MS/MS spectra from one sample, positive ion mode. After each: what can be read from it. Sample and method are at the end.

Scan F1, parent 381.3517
81.069[8] C6H9+;
85.100[3];
95.085[4] C7H11+;
109.100[4];
123.116[3] C9H15+;
131.086[8] C10H11+;
133.100[10] C10H13+;
135.115[2];
145.100[16] C11H13+;
146.105[3];
147.116[7] C11H15+;
149.134[3];
157.101[3] C12H13+;
159.117[11] C12H15+;
173.132[4] C13H17+;
187.148[3] C14H19+;
201.166[3];
241.196[3];
255.210[3] C19H27+;
261.255[4];
275.275[3];
381.352[100] C28H45+ (precursor)
Assignment: Composition C28H45+; not identified further. Likely class: Steroids and steroid derivatives. Retention 487 s.

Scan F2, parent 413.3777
105.046[5];
105.069[11] C8H9+;
111.115[6];
123.117[12] C9H15+;
135.116[6] C10H15+;
149.062[5];
151.077[6];
159.114[18];
163.150[6];
173.133[7] C13H17+;
175.146[5];
177.125[8];
191.180[5] C14H23+;
203.179[6] C15H23+;
213.161[9];
215.177[7];
219.177[7];
227.178[6];
395.366[57] C29H47+ (H2O lost);
396.371[29];
411.342[9];
413.375[100] C29H49O+ (precursor)
Assignment: Composition C29H49O+; not identified further. Retention 470 s.
Possible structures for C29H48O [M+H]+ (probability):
4,4-dimethyl-5alpha-cholesta-8,24-dien-3beta-ol, CC(C)=CCCC(C)C1CCC2C3=C(CCC21C)C1(C)CCC(O)C(C)(C)C1CC3 (0.12)
CC(C)=CCCC(C)C1CCC2=C3CCC4C(C)(C)C(O)CCC4(C)C3CCC21C (0.07)
CC(C)=CCCCC1CCC2(C)C3=C(CCC12C)C1(C)CCC(O)C(C)(C)C1CC3 (0.04)
something else (0.77)

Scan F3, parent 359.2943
95.085[6] C7H11+;
109.100[5];
121.101[6] C9H13+;
135.116[9] C10H15+;
149.132[17] C11H17+;
163.075[14] C10H11O2+;
163.147[11] C12H19+;
169.122[5] C10H17O2+;
177.163[8] C13H21+;
181.122[5] C11H17O2+;
189.163[4] C14H21+;
191.179[6] C14H23+;
195.137[12] C12H19O2+;
209.154[5] C13H21O2+;
223.169[4] C14H23O2+;
235.171[5];
245.229[4];
249.184[7] C16H25O2+;
263.198[5];
323.271[9] C24H35+ (2 H2O lost);
341.282[14] C24H37O+ (H2O lost);
359.295[100] C24H39O2+ (precursor)
Assignment: Composition C24H39O2+; not identified further. Likely class: Steroids and steroid derivatives. Retention 369 s.

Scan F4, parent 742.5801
81.029[6];
87.043[6] C4H7O2+;
108.086[13];
117.090[11] C6H13O2+;
157.121[9] C9H17O2+;
175.131[15];
203.128[6] C10H19O4+;
233.175[15] C12H25O4+;
262.253[100] C18H32N+;
263.256[12];
280.262[15] C18H34NO+;
425.212[7];
544.506[13] C36H66NO2+;
545.515[10] C36H67NO2+•;
546.523[6] C36H68NO2+;
562.517[37] C36H68NO3+;
563.519[9];
724.494[8];
724.573[38];
725.571[25];
739.548[9];
740.552[6]
Assignment: C42H80NO9+; most likely C42H79NO9 as [M+H]+. No structure assigned. Likely class: Sphingolipids. Retention 548 s.

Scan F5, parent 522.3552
84.077[7];
104.106[20];
109.101[11] C8H13+;
114.092[11];
124.999[12] C2H6O4P+;
149.060[11] C9H9O2+;
159.118[12];
172.132[8] C9H18NO2+;
184.072[54] C9H12O4+•;
215.031[7] C5H12O7P+;
284.982[7];
333.138[7];
335.009[7];
337.095[7];
362.129[10];
430.329[7];
467.195[8];
489.161[7];
503.136[9];
505.357[15];
506.353[7];
522.354[100] C26H53NO7P+ (precursor)
Assignment: Lipid: LPC 18:1 (C26H52NO7P, [M+H]+). The chain is known only by its carbons and double bonds. Retention 356 s.

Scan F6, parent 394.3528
85.101[5] C6H13+;
89.058[26];
133.086[20];
141.162[2];
151.097[3];
177.110[7];
183.210[3];
195.122[47] C8H19O5+;
196.124[2];
333.300[3];
377.325[100] C21H45O5+ (NH3 lost);
378.329[23]
Assignment: C21H48NO5+; most likely C21H44O5 as [M+NH4]+. No structure assigned. Likely class: Organooxygen compounds. Retention 410 s.
Possible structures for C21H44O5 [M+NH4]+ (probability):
2-[2-[2-(2-tridecoxyethoxy)ethoxy]ethoxy]ethanol, CCCCCCCCCCCCCOCCOCCOCCOCCO (0.26)
2-[2-[2-[2-(11-methyldodecoxy)ethoxy]ethoxy]ethoxy]ethanol, CC(C)CCCCCCCCCCOCCOCCOCCOCCO (0.03)
something else (0.71)

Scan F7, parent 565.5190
83.085[5] C6H11+;
111.118[6];
135.115[10] C10H15+;
139.111[6] C9H15O+;
149.131[7];
157.121[6] C9H17O2+;
163.151[6];
167.143[5] C11H19O+;
207.099[7];
207.135[25];
247.242[14] C18H31+;
265.252[100] C18H33O+;
266.150[15];
266.255[20];
267.157[11];
283.263[61] C18H35O2+;
284.267[12];
309.278[17] C20H37O2+;
529.500[13];
530.496[7];
547.509[11];
563.394[17]
Assignment: Composition C36H69O4+; not identified further. Likely class: Fatty Acyls. Retention 459 s.

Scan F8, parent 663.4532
251.045[8];
267.179[2];
307.116[2];
327.081[14];
328.086[3];
363.166[3];
383.140[28] C22H24O4P+;
384.145[6];
439.203[40];
440.208[10];
495.264[63] C30H40O4P+;
496.268[24];
551.327[41] C34H48O4P+;
552.332[21];
553.336[4];
554.343[4];
607.392[42];
608.395[15];
661.443[4];
661.531[4];
661.945[3];
663.454[100] C42H64O4P+ (precursor)
Assignment: Putatively Tris(2,4-di-tert-butylphenyl)phosphate (C42H63O4P, [M+H]+): CC(C)(C)c1cc(C(C)(C)C)ccc1OP(=O)(Oc1ccc(C(C)(C)C)cc1C(C)(C)C)Oc1ccc(C(C)(C)C)cc1C(C)(C)C. Class: Organic phosphoric acids and derivatives. Retention 618 s.

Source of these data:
Sample origin: Homo sapiens
MS platform: maXis
Material: feces
Dataset: Danone fermentation study
